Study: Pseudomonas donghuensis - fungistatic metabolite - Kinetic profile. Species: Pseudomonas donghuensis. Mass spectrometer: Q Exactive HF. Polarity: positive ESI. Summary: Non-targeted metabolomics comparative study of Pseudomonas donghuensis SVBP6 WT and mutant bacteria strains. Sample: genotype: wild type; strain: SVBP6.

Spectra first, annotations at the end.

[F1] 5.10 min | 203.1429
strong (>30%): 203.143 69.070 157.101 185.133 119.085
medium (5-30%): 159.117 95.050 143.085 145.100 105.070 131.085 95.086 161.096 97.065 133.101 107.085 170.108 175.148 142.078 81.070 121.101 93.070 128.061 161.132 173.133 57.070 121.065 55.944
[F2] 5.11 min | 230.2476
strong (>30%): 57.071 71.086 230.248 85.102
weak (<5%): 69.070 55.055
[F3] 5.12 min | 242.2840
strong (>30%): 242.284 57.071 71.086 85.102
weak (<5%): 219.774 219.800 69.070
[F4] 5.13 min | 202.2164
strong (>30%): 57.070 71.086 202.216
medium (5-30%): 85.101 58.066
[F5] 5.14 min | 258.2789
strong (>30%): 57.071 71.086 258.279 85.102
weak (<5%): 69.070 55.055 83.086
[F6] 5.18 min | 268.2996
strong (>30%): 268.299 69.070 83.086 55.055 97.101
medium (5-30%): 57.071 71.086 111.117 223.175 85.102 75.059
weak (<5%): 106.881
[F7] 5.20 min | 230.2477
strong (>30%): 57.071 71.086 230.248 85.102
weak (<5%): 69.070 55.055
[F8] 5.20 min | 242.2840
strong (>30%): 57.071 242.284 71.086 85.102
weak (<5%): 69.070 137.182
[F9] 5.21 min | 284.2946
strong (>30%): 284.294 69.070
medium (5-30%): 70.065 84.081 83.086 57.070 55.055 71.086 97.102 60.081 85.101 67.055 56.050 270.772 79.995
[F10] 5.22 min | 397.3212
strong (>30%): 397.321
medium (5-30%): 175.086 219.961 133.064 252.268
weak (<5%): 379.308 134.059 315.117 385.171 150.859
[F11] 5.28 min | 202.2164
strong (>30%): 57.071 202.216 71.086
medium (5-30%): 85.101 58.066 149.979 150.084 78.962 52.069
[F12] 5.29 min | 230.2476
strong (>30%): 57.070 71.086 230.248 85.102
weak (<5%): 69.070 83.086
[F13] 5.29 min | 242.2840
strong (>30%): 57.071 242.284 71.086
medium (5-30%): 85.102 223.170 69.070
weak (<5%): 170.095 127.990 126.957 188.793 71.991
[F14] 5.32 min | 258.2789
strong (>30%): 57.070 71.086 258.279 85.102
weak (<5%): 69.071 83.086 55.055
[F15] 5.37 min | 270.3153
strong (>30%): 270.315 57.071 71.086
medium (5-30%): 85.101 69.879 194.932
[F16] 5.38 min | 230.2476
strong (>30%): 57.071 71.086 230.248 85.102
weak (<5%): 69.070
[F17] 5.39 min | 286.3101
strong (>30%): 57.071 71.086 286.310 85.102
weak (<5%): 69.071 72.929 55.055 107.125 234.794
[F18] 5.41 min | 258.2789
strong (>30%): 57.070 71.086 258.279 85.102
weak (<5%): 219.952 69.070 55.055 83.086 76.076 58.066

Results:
F1 (203.1429): Ion formula C14H19O+; adduct and structure open. (p = 1.00).
Annotated peaks: 203.143: C14H19O+ (precursor) | 185.133: C14H17+ loss of H2O | 175.148: C13H19+ loss of CO | 173.133: C13H17+ loss of CH2O | 161.132: C12H17+ loss of C2H2O | 161.096: C11H13O+ loss of C3H6 | 159.117: C12H15+ loss of C2H4O | 157.101: C12H13+ loss of C2H6O | 145.100: C11H13+ loss of C3H6O | 143.085: C11H11+ loss of C3H8O | 142.078: C11H10+• | 133.101: C10H13+ loss of C4H6O | 131.085: C10H11+ loss of C4H8O | 121.101: C9H13+ loss of C5H6O | 121.065: C8H9O+ loss of C6H10 | 119.085: C9H11+ loss of C5H8O | 107.085: C8H11+ loss of C6H8O | 105.070: C8H9+ loss of C6H10O | 97.065: C6H9O+ | 95.086: C7H11+ | 95.050: C6H7O+ | 93.070: C7H9+ | 81.070: C6H9+ | 69.070: C5H9+ | 57.070: C4H9+
F2 (230.2476): Ion formula C14H32NO+; adduct and structure open.
Annotated peaks: 230.248: C14H32NO+ (precursor) | 85.102: C6H13+ | 71.086: C5H11+ | 57.071: C4H9+
F3 (242.2840): Ion formula C16H36N+; adduct and structure open. Class: Organonitrogen compounds. (p = 1.00).
Annotated peaks: 242.284: C16H36N+ (precursor) | 85.102: C6H13+ | 71.086: C5H11+ | 57.071: C4H9+
F4 (202.2164): Ion formula C12H28NO+; adduct and structure open.
Annotated peaks: 202.216: C12H28NO+ (precursor) | 85.101: C6H13+ | 71.086: C5H11+ | 58.066: C3H8N+ | 57.070: C4H9+
F5 (258.2789): Ion formula C16H36NO+; adduct and structure open. (p = 1.00).
Annotated peaks: 258.279: C16H36NO+ (precursor) | 85.102: C6H13+ | 71.086: C5H11+ | 57.071: C4H9+
F6 (268.2996): Ion formula C18H38N+; adduct and structure open. (p = 1.00).
Annotated peaks: 268.299: C18H38N+ (precursor) | 111.117: C8H15+ | 97.101: C7H13+ | 85.102: C6H13+ | 83.086: C6H11+ | 71.086: C5H11+ | 69.070: C5H9+ | 57.071: C4H9+ | 55.055: C4H7+
F7 (230.2477): Ion formula C14H32NO+; adduct and structure open. (p = 1.00).
Annotated peaks: 230.248: C14H32NO+ (precursor) | 85.102: C6H13+ | 71.086: C5H11+ | 57.071: C4H9+
F8 (242.2840): Ion formula C16H36N+; adduct and structure open. (p = 1.00).
Annotated peaks: 242.284: C16H36N+ (precursor) | 85.102: C6H13+ | 71.086: C5H11+ | 57.071: C4H9+
F9 (284.2946): Likely formula C18H37NO ([M+H]+, ion C18H38NO+). (p = 0.89).
Annotated peaks: 284.294: C18H38NO+ (precursor) | 97.102: C7H13+ | 85.101: C6H13+ | 84.081: C5H10N+ | 83.086: C6H11+ | 71.086: C5H11+ | 70.065: C4H8N+ | 69.070: C5H9+ | 67.055: C5H7+ | 60.081: C3H10N+ | 57.070: C4H9+ | 56.050: C3H6N+ | 55.055: C4H7+
Candidates for C18H37NO [M+H]+, with the chance of each: N-octadecylidenehydroxylamine, CCCCCCCCCCCCCCCCCC=NO 0.18 | not listed 0.82
F10 (397.3212): No annotation.
F11 (202.2164): Ion formula C12H28NO+; adduct and structure open. (p = 1.00).
Annotated peaks: 202.216: C12H28NO+ (precursor) | 85.101: C6H13+ | 71.086: C5H11+ | 58.066: C3H8N+ | 57.071: C4H9+
F12 (230.2476): Ion formula C14H32NO+; adduct and structure open. (p = 1.00).
Annotated peaks: 230.248: C14H32NO+ (precursor) | 85.102: C6H13+ | 71.086: C5H11+ | 57.070: C4H9+
F13 (242.2840): Ion formula C16H36N+; adduct and structure open. Class: Organonitrogen compounds. (p = 1.00).
Annotated peaks: 242.284: C16H36N+ (precursor) | 85.102: C6H13+ | 71.086: C5H11+ | 69.070: C5H9+ | 57.071: C4H9+
F14 (258.2789): Ion formula C16H36NO+; adduct and structure open. (p = 1.00).
Annotated peaks: 258.279: C16H36NO+ (precursor) | 85.102: C6H13+ | 71.086: C5H11+ | 57.070: C4H9+
F15 (270.3153): Ion formula C18H40N+; adduct and structure open. Class: Organonitrogen compounds. (p = 1.00).
Annotated peaks: 270.315: C18H40N+ (precursor) | 85.101: C6H13+ | 71.086: C5H11+ | 57.071: C4H9+
F16 (230.2476): Ion formula C14H32NO+; adduct and structure open. (p = 1.00).
Annotated peaks: 230.248: C14H32NO+ (precursor) | 85.102: C6H13+ | 71.086: C5H11+ | 57.071: C4H9+
F17 (286.3101): Ion formula C18H40NO+; adduct and structure open. (p = 1.00).
Annotated peaks: 286.310: C18H40NO+ (precursor) | 85.102: C6H13+ | 71.086: C5H11+ | 69.071: C5H9+ | 57.071: C4H9+
F18 (258.2789): Ion formula C16H36NO+; adduct and structure open.
Annotated peaks: 258.279: C16H36NO+ (precursor) | 85.102: C6H13+ | 71.086: C5H11+ | 69.070: C5H9+ | 57.070: C4H9+
